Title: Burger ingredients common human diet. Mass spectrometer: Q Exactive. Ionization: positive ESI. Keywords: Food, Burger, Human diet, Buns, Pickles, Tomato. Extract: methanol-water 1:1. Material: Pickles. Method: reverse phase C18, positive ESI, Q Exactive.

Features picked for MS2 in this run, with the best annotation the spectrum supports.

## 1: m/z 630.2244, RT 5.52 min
324.1293 487 C12H22NO9+
307.1026 64 C12H19O9+
289.0923 49 C12H17O8+
261.0973 57 C11H17O7+
235.0815 298 C9H15O7+
217.0710 529 C9H13O6+
189.0759 492 C8H13O5+
163.0603 999 C6H11O5+
145.0497 473 C6H9O4+
135.0653 647 C5H11O4+
117.0547 691 C5H9O3+
91.0391 710 C3H7O3+
89.0599 689 C4H9O2+
63.0445 113 C2H7O2+
Call: Ion formula C24H40NO18+; adduct and structure open. Class: Carboxylic acids and derivatives.

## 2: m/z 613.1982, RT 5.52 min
235.0817 79 C9H15O7+
217.0710 322 C9H13O6+
189.0759 252 C8H13O5+
163.0603 656 C6H11O5+
145.0497 472 C6H9O4+
135.0653 665 C5H11O4+
117.0548 817 C5H9O3+
91.0391 999 C3H7O3+
89.0599 880 C4H9O2+
63.0445 209 C2H7O2+
Call: Ion formula probably C24H37O18+.

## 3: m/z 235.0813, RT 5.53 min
163.0603 33
145.0496 38
135.0653 55 C5H11O4+
117.0547 236 C5H9O3+
91.0391 999 C3H7O3+
89.0599 341 C4H9O2+
63.0446 424 C2H7O2+
Call: Ion formula C9H15O7+; adduct and structure open.

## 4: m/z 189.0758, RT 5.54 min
171.1171 66
161.0960 60
147.9315 66
145.0492 62 C6H9O4+ (C2H4O lost)
131.0853 81
125.0964 213
117.0549 327 C5H9O3+ (C3H4O2 lost)
106.9046 112
97.1014 158
93.0703 60 C7H9+ (CH4O5 lost)
89.0599 999 C4H9O2+
73.0287 523 C3H5O2+
71.0495 65 C4H7O+
55.0184 427 C3H3O+
Call: Ion formula probably C8H13O5+. Co-elutes with 1, which gives this ion as a fragment: possibly formed in the source.

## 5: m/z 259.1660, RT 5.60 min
259.1660 169 C12H23N2O4+ (precursor)
241.1550 486 C12H21N2O3+ (H2O lost)
227.1387 59 C11H19N2O3+ (CH4O lost)
223.1446 999 C12H19N2O2+ (2 H2O lost)
209.1284 120 C11H17N2O2+ (CH6O2 lost)
198.1490 53 C11H20NO2+ (CH3NO2 lost)
180.1381 127 C11H18NO+ (CH5NO3 lost)
172.1335 87 C9H18NO2+ (C3H5NO2 lost)
154.1228 332 C9H16NO+
140.1070 40 C8H14NO+
109.1014 45 C8H13+
95.0857 53 C7H11+
81.0701 52 C6H9+
70.0293 47 C3H4NO+
Call: Ion C12H23N2O4+, likely [M+H]+ of C12H22N2O4; structure open. Class: Fatty Acyls.

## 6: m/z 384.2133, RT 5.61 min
384.2127 649 C18H30N3O6+ (precursor)
338.2079 990 C17H28N3O4+ (CH2O2 lost)
321.1810 60 C17H25N2O4+ (CH5NO2 lost)
320.1975 559 C17H26N3O3+ (CH2O2 + H2O lost)
303.1707 216 C17H23N2O3+ (CH7NO3 lost)
302.1875 283 C17H24N3O2+ (CH6O4 lost)
285.1599 50 C17H21N2O2+ (CH9NO4 lost)
275.1763 49 C16H23N2O2+
191.0817 49 C10H11N2O2+
177.0663 65 C9H9N2O2+
165.0664 438 C8H9N2O2+
116.0708 79 C5H10NO2+
72.0812 49 C4H10N+
70.0655 999 C4H8N+
Call: Ion C18H30N3O6+, likely [M+H]+ of C18H29N3O6; structure open. Class: Carboxylic acids and derivatives.

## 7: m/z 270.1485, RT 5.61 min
270.1490 999 C17H20NO2+ (precursor)
252.1601 13
252.1238 20
181.0640 8
149.0961 22 C10H13O+
149.0605 16 C9H9O2+
131.0493 155 C9H7O+
123.0805 31 C8H11O+
122.0965 254 C8H12N+
107.0491 77 C7H7O+
103.0543 123 C8H7+
95.0854 12 C7H11+
79.0545 18 C6H7+
74.0967 22 C4H12N+
Call: Ion C17H20NO2+, likely [M+H]+ of C17H19NO2; structure open.

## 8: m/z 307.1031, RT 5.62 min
217.1071 441 C10H17O5+ (C2H2O4 lost)
173.1177 999 C9H17O3+
155.1069 695 C9H15O2+
135.0654 602 C5H11O4+
117.0547 763 C5H9O3+
109.1014 744 C8H13+
105.0704 274 C8H9+
99.0443 499 C5H7O2+
91.0391 828 C3H7O3+
89.0599 719 C4H9O2+
69.0339 391 C4H5O+
67.0547 342 C5H7+
63.0448 271 C2H7O2+
57.0340 350 C3H5O+
Call: The ion is best explained as C12H19O9+.

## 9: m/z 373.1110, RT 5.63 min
373.1111 999 C14H22NaO10+ (precursor)
301.0887 27 C11H18NaO8+ (C3H4O2 lost)
283.0781 24
282.1494 27
257.0635 607 C9H14NaO7+
211.0578 66 C8H12NaO5+
189.0759 139 C8H13O5+
185.0422 41 C6H10NaO5+
117.0547 98 C5H9O3+
73.0288 24
Call: Ion C14H22NaO10+, likely [M+Na]+ of C14H22O10; structure open. Class: Carboxylic acids and derivatives.
Candidates for C14H22O10 [M+Na]+, with the chance of each: CC(O)C(=O)OC(C)C(=O)OCCOC(=O)C(C)OC(=O)C(C)O 0.08; bis[2-(2-hydroxypropanoyloxy)ethyl] butanedioate, CC(O)C(=O)OCCOC(=O)CCC(=O)OCCOC(=O)C(C)O 0.04; bis[1-(2-hydroxyethoxy)-1-oxopropan-2-yl] butanedioate, CC(OC(=O)CCC(=O)OC(C)C(=O)OCCO)C(=O)OCCO 0.03; none of these 0.85

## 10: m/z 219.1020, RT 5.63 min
219.1020 999 C13H15O3+ (precursor)
201.0912 309 C13H13O2+ (H2O lost)
191.1068 72 C12H15O2+ (CO lost)
189.0912 840 C12H13O2+ (CH2O lost)
186.0680 71
175.0758 74 C11H11O2+ (C2H4O lost)
174.0678 309 C11H10O2+•
169.0650 93 C12H9O+ (CH6O2 lost)
159.0807 212 C11H11O+ (C2H4O2 lost)
158.0729 49
157.0651 119 C11H9O+ (C2H6O2 lost)
141.0701 112 C11H9+ (C2H6O3 lost)
131.0857 187 C10H11+ (C3H4O3 lost)
129.0701 86 C10H9+ (C3H6O3 lost)
Call: Ion formula C13H15O3+; adduct and structure open.

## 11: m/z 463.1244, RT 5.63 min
463.1266 62 C22H23O11+ (precursor)
445.1135 133 C22H21O10+ (H2O lost)
427.1004 102
409.0926 172 C22H17O8+ (3 H2O lost)
397.0924 197 C21H17O8+ (CH6O3 lost)
391.0827 111 C22H15O7+ (H8O4 lost)
379.0841 61
367.0821 475 C20H15O7+ (C2H8O4 lost)
353.1030 141 C20H17O6+
343.0819 745 C18H15O7+
339.0866 108 C19H15O6+
325.0714 69 C18H13O6+
313.0711 999 C17H13O6+
86.0966 73
Call: Ion formula C22H23O11+; adduct and structure open. Class: Flavonoids.

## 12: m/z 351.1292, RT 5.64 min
261.0973 253 C11H17O7+ (C3H6O3 lost)
189.0760 786 C8H13O5+
137.0461 40
117.0548 999 C5H9O3+
89.0601 48 C4H9O2+
73.0288 96 C3H5O2+
Call: Ion formula probably C14H23O10+.
